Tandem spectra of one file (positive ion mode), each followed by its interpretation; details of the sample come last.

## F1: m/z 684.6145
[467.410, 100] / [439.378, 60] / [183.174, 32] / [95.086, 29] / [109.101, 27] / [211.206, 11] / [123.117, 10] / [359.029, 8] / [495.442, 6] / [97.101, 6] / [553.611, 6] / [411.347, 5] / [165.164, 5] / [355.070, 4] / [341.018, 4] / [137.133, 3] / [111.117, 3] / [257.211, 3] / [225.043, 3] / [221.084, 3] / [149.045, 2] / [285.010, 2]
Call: Lipid: TG 38:0 (C41H78O6, [M+NH4]+). tR 65.5 min.
Peak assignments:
- m/z 95.086 C7H11+
- m/z 97.101 C7H13+
- m/z 109.101 C8H13+
- m/z 123.117 C9H15+
- m/z 165.164 C12H21+
- m/z 183.174 C12H23O+
- m/z 211.206 C14H27O+
- m/z 411.347 C25H47O4+
- m/z 439.378 C27H51O4+
- m/z 467.410 C29H55O4+
- m/z 495.442 C31H59O4+

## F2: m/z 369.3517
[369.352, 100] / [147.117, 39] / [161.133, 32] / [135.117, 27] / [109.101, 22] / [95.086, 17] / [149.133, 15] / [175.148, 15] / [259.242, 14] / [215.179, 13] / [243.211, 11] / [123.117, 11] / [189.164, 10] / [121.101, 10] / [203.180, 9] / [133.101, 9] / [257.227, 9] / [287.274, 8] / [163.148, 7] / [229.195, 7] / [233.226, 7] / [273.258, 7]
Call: Ion formula C27H45+; adduct and structure open. Class: Steroids and steroid derivatives. tR 70.8 min.
Peak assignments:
- m/z 95.086 C7H11+
- m/z 109.101 C8H13+
- m/z 121.101 C9H13+
- m/z 123.117 C9H15+
- m/z 133.101 C10H13+
- m/z 135.117 C10H15+
- m/z 147.117 C11H15+
- m/z 149.133 C11H17+
- m/z 161.133 C12H17+
- m/z 163.148 C12H19+
- m/z 175.148 C13H19+
- m/z 189.164 C14H21+
- m/z 203.180 C15H23+
- m/z 215.179 C16H23+
- m/z 229.195 C17H25+
- m/z 233.226 C17H29+
- m/z 243.211 C18H27+
- m/z 257.227 C19H29+
- m/z 259.242 C19H31+
- m/z 273.258 C20H33+ (C7H12 lost)
- m/z 287.274 C21H35+ (C6H10 lost)
- m/z 369.352 C27H45+ precursor

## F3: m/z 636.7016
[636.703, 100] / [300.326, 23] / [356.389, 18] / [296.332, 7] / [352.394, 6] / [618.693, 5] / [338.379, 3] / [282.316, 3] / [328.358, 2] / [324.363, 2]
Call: Tentative composition C43H90NO+. tR 70.5 min.
Peak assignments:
- m/z 282.316 C19H40N+
- m/z 296.332 C20H42N+
- m/z 300.326 C19H42NO+
- m/z 324.363 C22H46N+
- m/z 328.358 C21H46NO+
- m/z 338.379 C23H48N+
- m/z 352.394 C24H50N+
- m/z 356.389 C23H50NO+
- m/z 618.693 C43H88N+ (H2O lost)
- m/z 636.703 C43H90NO+ precursor

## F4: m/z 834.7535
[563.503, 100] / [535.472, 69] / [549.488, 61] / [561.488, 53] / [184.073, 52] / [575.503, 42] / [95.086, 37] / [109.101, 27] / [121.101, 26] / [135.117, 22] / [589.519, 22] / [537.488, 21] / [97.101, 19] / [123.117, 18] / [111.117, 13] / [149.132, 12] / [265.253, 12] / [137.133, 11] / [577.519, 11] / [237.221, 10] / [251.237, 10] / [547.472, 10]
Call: Level 3: TG 49:2 | C52H96O6 | [M+NH4]+. tR 69.7 min.
Peak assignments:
- m/z 95.086 C7H11+
- m/z 97.101 C7H13+
- m/z 109.101 C8H13+
- m/z 111.117 C8H15+
- m/z 121.101 C9H13+
- m/z 123.117 C9H15+
- m/z 135.117 C10H15+
- m/z 137.133 C10H17+
- m/z 149.132 C11H17+
- m/z 237.221 C16H29O+
- m/z 251.237 C17H31O+
- m/z 265.253 C18H33O+
- m/z 535.472 C34H63O4+
- m/z 537.488 C34H65O4+
- m/z 547.472 C35H63O4+
- m/z 549.488 C35H65O4+
- m/z 561.488 C36H65O4+
- m/z 563.503 C36H67O4+
- m/z 575.503 C37H67O4+
- m/z 577.519 C37H69O4+
- m/z 589.519 C38H69O4+

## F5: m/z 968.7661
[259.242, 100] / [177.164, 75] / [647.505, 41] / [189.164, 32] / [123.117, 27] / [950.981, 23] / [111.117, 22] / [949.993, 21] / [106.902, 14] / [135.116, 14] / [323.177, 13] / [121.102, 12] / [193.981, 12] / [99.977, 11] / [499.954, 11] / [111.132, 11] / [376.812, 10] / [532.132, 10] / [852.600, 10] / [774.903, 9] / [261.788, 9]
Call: triacylglycerol; TG 60:12; C63H98O6; [M+NH4]+. Only the total of carbons and double bonds is known. tR 72.1 min.
Peak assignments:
- m/z 111.117 C8H15+
- m/z 121.102 C9H13+
- m/z 123.117 C9H15+
- m/z 135.116 C10H15+
- m/z 177.164 C13H21+
- m/z 189.164 C14H21+
- m/z 259.242 C19H31+
- m/z 647.505 C43H67O4+

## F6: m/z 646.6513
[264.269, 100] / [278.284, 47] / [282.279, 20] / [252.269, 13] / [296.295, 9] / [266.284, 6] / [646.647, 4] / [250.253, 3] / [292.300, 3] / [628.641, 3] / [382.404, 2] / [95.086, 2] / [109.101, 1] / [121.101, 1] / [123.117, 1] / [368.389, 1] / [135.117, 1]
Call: Level 3: Cer 43:1;O2 | C43H85NO3 | [M+H-H2O]+. tR 66.1 min.
Peak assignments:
- m/z 252.269 C17H34N+
- m/z 264.269 C18H34N+
- m/z 266.284 C18H36N+
- m/z 278.284 C19H36N+
- m/z 282.279 C18H36NO+
- m/z 296.295 C19H38NO+
- m/z 646.647 C43H84NO2+ precursor

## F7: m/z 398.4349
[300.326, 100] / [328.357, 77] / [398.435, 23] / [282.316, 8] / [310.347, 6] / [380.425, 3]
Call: Tentative composition C26H56NO+. tR 66.8 min.
Peak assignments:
- m/z 282.316 C19H40N+
- m/z 300.326 C19H42NO+ (C7H14 lost)
- m/z 310.347 C21H44N+ (C5H12O lost)
- m/z 328.357 C21H46NO+ (C5H10 lost)
- m/z 398.435 C26H56NO+ precursor

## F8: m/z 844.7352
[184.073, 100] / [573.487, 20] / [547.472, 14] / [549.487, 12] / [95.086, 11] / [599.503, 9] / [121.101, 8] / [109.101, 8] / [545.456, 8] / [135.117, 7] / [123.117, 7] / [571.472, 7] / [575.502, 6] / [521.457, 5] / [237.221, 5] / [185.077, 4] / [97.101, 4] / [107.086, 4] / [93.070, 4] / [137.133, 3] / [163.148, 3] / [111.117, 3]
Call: Lipid TG 50:4 (C53H94O6, [M+NH4]+), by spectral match. Compound class: triacylglycerol. tR 68.8 min.
Peak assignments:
- m/z 93.070 C7H9+
- m/z 95.086 C7H11+
- m/z 97.101 C7H13+
- m/z 107.086 C8H11+
- m/z 109.101 C8H13+
- m/z 111.117 C8H15+
- m/z 121.101 C9H13+
- m/z 123.117 C9H15+
- m/z 135.117 C10H15+
- m/z 137.133 C10H17+
- m/z 163.148 C12H19+
- m/z 184.073 C9H12O4+•
- m/z 237.221 C16H29O+
- m/z 521.457 C33H61O4+
- m/z 545.456 C35H61O4+
- m/z 547.472 C35H63O4+
- m/z 549.487 C35H65O4+
- m/z 571.472 C37H63O4+
- m/z 573.487 C37H65O4+
- m/z 575.502 C37H67O4+
- m/z 599.503 C39H67O4+

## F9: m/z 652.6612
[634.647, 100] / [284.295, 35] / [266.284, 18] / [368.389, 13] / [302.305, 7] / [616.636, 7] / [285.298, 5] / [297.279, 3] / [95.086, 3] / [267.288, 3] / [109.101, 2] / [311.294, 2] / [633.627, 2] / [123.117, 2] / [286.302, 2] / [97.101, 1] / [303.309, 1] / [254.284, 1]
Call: C42H85NO3, seen as [M+H]+: Cer 42:0;O2. Compound class: ceramide. tR 64.0 min.
Peak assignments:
- m/z 95.086 C7H11+
- m/z 97.101 C7H13+
- m/z 109.101 C8H13+
- m/z 123.117 C9H15+
- m/z 254.284 C17H36N+
- m/z 266.284 C18H36N+
- m/z 284.295 C18H38NO+
- m/z 302.305 C18H40NO2+
- m/z 368.389 C24H50NO+
- m/z 616.636 C42H82NO+ (2 H2O lost)
- m/z 634.647 C42H84NO2+ (H2O lost)

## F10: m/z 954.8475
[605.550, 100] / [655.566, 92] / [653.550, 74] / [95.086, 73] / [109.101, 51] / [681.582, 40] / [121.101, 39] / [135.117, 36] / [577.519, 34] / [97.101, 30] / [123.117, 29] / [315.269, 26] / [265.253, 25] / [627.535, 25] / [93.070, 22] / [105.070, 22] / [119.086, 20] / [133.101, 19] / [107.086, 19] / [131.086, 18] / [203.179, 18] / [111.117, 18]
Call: triacylglycerol; TG 58:5; C61H108O6; [M+NH4]+. tR 71.3 min.
Peak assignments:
- m/z 93.070 C7H9+
- m/z 95.086 C7H11+
- m/z 97.101 C7H13+
- m/z 105.070 C8H9+
- m/z 107.086 C8H11+
- m/z 109.101 C8H13+
- m/z 111.117 C8H15+
- m/z 119.086 C9H11+
- m/z 121.101 C9H13+
- m/z 123.117 C9H15+
- m/z 131.086 C10H11+
- m/z 133.101 C10H13+
- m/z 135.117 C10H15+
- m/z 203.179 C15H23+
- m/z 265.253 C18H33O+
- m/z 315.269 C22H35O+
- m/z 577.519 C37H69O4+
- m/z 605.550 C39H73O4+
- m/z 627.535 C41H71O4+
- m/z 653.550 C43H73O4+
- m/z 655.566 C43H75O4+
- m/z 681.582 C45H77O4+

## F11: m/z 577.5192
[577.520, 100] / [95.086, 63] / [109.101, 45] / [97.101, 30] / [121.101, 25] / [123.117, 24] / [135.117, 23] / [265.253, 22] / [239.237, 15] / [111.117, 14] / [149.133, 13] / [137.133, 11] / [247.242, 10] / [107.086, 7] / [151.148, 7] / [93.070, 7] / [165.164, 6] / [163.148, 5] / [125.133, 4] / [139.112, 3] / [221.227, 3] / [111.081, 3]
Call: Ion formula C37H69O4+; adduct and structure open. Class: Glycerolipids. tR 70.9 min.
Peak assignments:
- m/z 93.070 C7H9+
- m/z 95.086 C7H11+
- m/z 97.101 C7H13+
- m/z 107.086 C8H11+
- m/z 109.101 C8H13+
- m/z 111.081 C7H11O+
- m/z 111.117 C8H15+
- m/z 121.101 C9H13+
- m/z 123.117 C9H15+
- m/z 125.133 C9H17+
- m/z 135.117 C10H15+
- m/z 137.133 C10H17+
- m/z 139.112 C9H15O+
- m/z 149.133 C11H17+
- m/z 151.148 C11H19+
- m/z 163.148 C12H19+
- m/z 165.164 C12H21+
- m/z 221.227 C16H29+
- m/z 239.237 C16H31O+
- m/z 247.242 C18H31+
- m/z 265.253 C18H33O+
- m/z 577.520 C37H69O4+ precursor

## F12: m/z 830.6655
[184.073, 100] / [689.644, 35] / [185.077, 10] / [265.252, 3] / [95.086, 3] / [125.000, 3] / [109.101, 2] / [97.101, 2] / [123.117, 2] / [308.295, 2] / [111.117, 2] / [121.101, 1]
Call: Ion formula C47H93NO8P+; adduct and structure open. Class: Glycerophospholipids. tR 65.9 min.
Peak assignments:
- m/z 184.073 C5H15NO4P+
- m/z 689.644 C45H85O4+

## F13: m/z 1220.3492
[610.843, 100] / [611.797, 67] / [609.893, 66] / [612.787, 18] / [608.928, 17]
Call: Unassigned. tR 71.0 min.

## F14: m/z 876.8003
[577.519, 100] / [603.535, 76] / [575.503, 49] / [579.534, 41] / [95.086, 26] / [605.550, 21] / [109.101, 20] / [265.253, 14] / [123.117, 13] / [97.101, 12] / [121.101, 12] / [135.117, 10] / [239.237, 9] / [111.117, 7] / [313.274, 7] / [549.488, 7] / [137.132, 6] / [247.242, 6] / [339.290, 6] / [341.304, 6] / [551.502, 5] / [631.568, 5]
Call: triacylglycerol; TG 52:2; C55H102O6; [M+NH4]+. tR 71.2 min.
Peak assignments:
- m/z 95.086 C7H11+
- m/z 97.101 C7H13+
- m/z 109.101 C8H13+
- m/z 111.117 C8H15+
- m/z 121.101 C9H13+
- m/z 123.117 C9H15+
- m/z 135.117 C10H15+
- m/z 137.132 C10H17+
- m/z 239.237 C16H31O+
- m/z 247.242 C18H31+
- m/z 265.253 C18H33O+
- m/z 313.274 C19H37O3+
- m/z 339.290 C21H39O3+
- m/z 341.304 C21H41O3+
- m/z 549.488 C35H65O4+
- m/z 551.502 C35H67O4+
- m/z 575.503 C37H67O4+
- m/z 577.519 C37H69O4+
- m/z 579.534 C37H71O4+
- m/z 603.535 C39H71O4+
- m/z 605.550 C39H73O4+
- m/z 631.568 C41H75O4+

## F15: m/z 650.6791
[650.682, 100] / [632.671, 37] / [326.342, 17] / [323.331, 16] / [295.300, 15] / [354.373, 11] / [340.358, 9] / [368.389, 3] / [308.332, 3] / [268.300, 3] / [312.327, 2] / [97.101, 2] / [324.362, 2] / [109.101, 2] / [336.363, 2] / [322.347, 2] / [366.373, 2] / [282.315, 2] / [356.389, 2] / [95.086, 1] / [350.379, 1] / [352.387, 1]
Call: Tentative composition C43H88NO2+. tR 67.5 min.
Peak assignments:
- m/z 97.101 C7H13+
- m/z 109.101 C8H13+
- m/z 268.300 C18H38N+
- m/z 282.315 C19H40N+
- m/z 295.300 C20H39O+
- m/z 308.332 C21H42N+
- m/z 312.327 C20H42NO+
- m/z 322.347 C22H44N+
- m/z 323.331 C22H43O+
- m/z 324.362 C22H46N+
- m/z 326.342 C21H44NO+
- m/z 336.363 C23H46N+
- m/z 340.358 C22H46NO+
- m/z 354.373 C23H48NO+
- m/z 356.389 C23H50NO+
- m/z 366.373 C24H48NO+
- m/z 368.389 C24H50NO+
- m/z 632.671 C43H86NO+ (H2O lost)
- m/z 650.682 C43H88NO2+ precursor

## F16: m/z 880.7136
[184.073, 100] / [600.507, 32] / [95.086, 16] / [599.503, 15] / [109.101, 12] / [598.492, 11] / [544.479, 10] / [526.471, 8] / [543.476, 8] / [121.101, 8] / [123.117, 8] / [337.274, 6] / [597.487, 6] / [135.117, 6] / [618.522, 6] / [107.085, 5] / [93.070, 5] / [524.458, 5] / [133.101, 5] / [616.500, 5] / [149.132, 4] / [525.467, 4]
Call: [M+H]+ of PC O-44:4, C52H98NO7P (rule-based lipid annotation). tR 68.9 min.
Peak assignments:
- m/z 93.070 C7H9+
- m/z 95.086 C7H11+
- m/z 107.085 C8H11+
- m/z 109.101 C8H13+
- m/z 121.101 C9H13+
- m/z 123.117 C9H15+
- m/z 133.101 C10H13+
- m/z 135.117 C10H15+
- m/z 149.132 C11H17+
- m/z 184.073 C5H15NO4P+
- m/z 337.274 C21H37O3+
- m/z 525.467 C36H61O2+
- m/z 543.476 C36H63O3+
- m/z 597.487 C32H70O7P+
- m/z 598.492 C39H66O4+•
- m/z 599.503 C39H67O4+
- m/z 618.522 C35H73NO5P+

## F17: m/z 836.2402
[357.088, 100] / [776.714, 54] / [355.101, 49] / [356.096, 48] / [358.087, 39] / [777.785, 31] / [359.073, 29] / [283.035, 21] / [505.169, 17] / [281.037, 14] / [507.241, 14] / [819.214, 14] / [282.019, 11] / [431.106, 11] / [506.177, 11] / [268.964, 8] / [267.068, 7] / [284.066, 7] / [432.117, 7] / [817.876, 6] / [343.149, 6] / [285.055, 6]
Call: Not annotated. tR 64.6 min.

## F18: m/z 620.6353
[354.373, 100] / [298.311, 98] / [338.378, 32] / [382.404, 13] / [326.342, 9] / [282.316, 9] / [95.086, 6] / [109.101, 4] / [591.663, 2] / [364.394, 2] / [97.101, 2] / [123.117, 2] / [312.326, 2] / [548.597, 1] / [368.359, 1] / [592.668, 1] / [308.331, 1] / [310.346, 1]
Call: Ion formula C41H82NO2+; adduct and structure open. tR 70.3 min.
Peak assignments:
- m/z 95.086 C7H11+
- m/z 109.101 C8H13+
- m/z 282.316 C19H40N+
- m/z 298.311 C19H40NO+
- m/z 326.342 C21H44NO+
- m/z 338.378 C23H48N+
- m/z 354.373 C23H48NO+
- m/z 382.404 C25H52NO+

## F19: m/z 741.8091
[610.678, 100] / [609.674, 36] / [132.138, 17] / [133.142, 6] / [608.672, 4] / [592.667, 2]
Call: No confident match or formula. tR 71.0 min.

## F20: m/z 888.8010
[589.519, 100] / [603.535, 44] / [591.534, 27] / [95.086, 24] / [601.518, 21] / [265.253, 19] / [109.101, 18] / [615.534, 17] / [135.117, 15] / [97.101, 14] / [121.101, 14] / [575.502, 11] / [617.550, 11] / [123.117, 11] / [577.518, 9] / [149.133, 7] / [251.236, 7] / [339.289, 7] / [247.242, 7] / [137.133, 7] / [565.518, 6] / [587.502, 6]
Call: [M+NH4]+ of TG 53:3, C56H102O6 (rule-based lipid annotation). tR 70.6 min.
Peak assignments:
- m/z 95.086 C7H11+
- m/z 97.101 C7H13+
- m/z 109.101 C8H13+
- m/z 121.101 C9H13+
- m/z 123.117 C9H15+
- m/z 135.117 C10H15+
- m/z 137.133 C10H17+
- m/z 149.133 C11H17+
- m/z 247.242 C18H31+
- m/z 251.236 C17H31O+
- m/z 265.253 C18H33O+
- m/z 339.289 C21H39O3+
- m/z 565.518 C36H69O4+
- m/z 575.502 C37H67O4+
- m/z 577.518 C37H69O4+
- m/z 587.502 C38H67O4+
- m/z 589.519 C38H69O4+
- m/z 591.534 C38H71O4+
- m/z 601.518 C39H69O4+
- m/z 603.535 C39H71O4+
- m/z 615.534 C40H71O4+
- m/z 617.550 C40H73O4+

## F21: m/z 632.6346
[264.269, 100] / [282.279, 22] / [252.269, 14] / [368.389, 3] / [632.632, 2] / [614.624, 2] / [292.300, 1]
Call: Cer 18:1;O2/24:0, C42H83NO3, [M+H-H2O]+; ceramide by its class-specific fragments. tR 65.2 min.
Peak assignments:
- m/z 252.269 C17H34N+
- m/z 264.269 C18H34N+
- m/z 282.279 C18H36NO+
- m/z 632.632 C42H82NO2+ precursor

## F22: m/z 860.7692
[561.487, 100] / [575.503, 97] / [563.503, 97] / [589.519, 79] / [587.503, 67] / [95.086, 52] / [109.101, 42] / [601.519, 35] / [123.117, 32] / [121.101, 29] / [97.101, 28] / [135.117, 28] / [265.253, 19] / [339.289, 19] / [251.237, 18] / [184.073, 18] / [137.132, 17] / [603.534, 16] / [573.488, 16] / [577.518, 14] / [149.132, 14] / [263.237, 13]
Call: [M+NH4]+ of TG 51:3, C54H98O6 (rule-based lipid annotation). tR 69.9 min.
Peak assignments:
- m/z 95.086 C7H11+
- m/z 97.101 C7H13+
- m/z 109.101 C8H13+
- m/z 121.101 C9H13+
- m/z 123.117 C9H15+
- m/z 135.117 C10H15+
- m/z 137.132 C10H17+
- m/z 149.132 C11H17+
- m/z 251.237 C17H31O+
- m/z 263.237 C18H31O+
- m/z 265.253 C18H33O+
- m/z 339.289 C21H39O3+
- m/z 561.487 C36H65O4+
- m/z 563.503 C36H67O4+
- m/z 573.488 C37H65O4+
- m/z 575.503 C37H67O4+
- m/z 577.518 C37H69O4+
- m/z 587.503 C38H67O4+
- m/z 589.519 C38H69O4+
- m/z 601.519 C39H69O4+
- m/z 603.534 C39H71O4+

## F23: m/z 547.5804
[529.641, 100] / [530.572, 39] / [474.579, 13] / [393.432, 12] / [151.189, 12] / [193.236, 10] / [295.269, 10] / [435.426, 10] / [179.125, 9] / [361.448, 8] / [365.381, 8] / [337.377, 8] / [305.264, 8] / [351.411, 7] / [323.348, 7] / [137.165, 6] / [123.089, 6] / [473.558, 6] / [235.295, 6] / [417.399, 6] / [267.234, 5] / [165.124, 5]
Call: No confident match or formula. tR 67.1 min.

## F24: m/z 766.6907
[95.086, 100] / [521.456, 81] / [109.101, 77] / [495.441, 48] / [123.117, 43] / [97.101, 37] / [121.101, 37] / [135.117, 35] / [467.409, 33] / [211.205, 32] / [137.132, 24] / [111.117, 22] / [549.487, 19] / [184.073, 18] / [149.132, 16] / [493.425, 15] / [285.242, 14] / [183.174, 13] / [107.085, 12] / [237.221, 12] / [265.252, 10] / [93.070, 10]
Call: triacylglycerol; TG 44:1; C47H88O6; [M+NH4]+. tR 68.3 min.
Peak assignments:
- m/z 93.070 C7H9+
- m/z 95.086 C7H11+
- m/z 97.101 C7H13+
- m/z 107.085 C8H11+
- m/z 109.101 C8H13+
- m/z 111.117 C8H15+
- m/z 121.101 C9H13+
- m/z 123.117 C9H15+
- m/z 135.117 C10H15+
- m/z 137.132 C10H17+
- m/z 149.132 C11H17+
- m/z 183.174 C12H23O+
- m/z 211.205 C14H27O+
- m/z 237.221 C16H29O+
- m/z 265.252 C18H33O+
- m/z 285.242 C17H33O3+
- m/z 467.409 C29H55O4+
- m/z 493.425 C31H57O4+
- m/z 495.441 C31H59O4+
- m/z 521.456 C33H61O4+
- m/z 549.487 C35H65O4+

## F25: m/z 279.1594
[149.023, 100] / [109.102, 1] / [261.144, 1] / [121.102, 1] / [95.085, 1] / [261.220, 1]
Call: Likely formula C16H22O4 ([M+H]+, ion C16H23O4+). Class: Benzene and substituted derivatives. tR 64.7 min.
Candidates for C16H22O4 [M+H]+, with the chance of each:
- Dibutyl phthalate, CCCCOC(=O)c1ccccc1C(=O)OCCCC, p=0.30
- MEHP, CCCCC(CC)COC(=O)c1ccccc1C(=O)O, p=0.12
- Octyl hydrogen phthalate, CCCCCCCCOC(=O)c1ccccc1C(=O)O, p=0.07
- Diisobutyl phthalate, CC(C)COC(=O)c1ccccc1C(=O)OCC(C)C, p=0.07
- something else, p=0.44
Peak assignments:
- m/z 149.023 C8H5O3+

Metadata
Species: Homo sapiens
Acquired on: LTQ Orbitrap Velos
Study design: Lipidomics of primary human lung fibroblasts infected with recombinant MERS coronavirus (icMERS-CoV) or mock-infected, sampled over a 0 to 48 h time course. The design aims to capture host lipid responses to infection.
Treatment: mock infection (control)
Time: 0 h
Material: primary lung fibroblasts
Method: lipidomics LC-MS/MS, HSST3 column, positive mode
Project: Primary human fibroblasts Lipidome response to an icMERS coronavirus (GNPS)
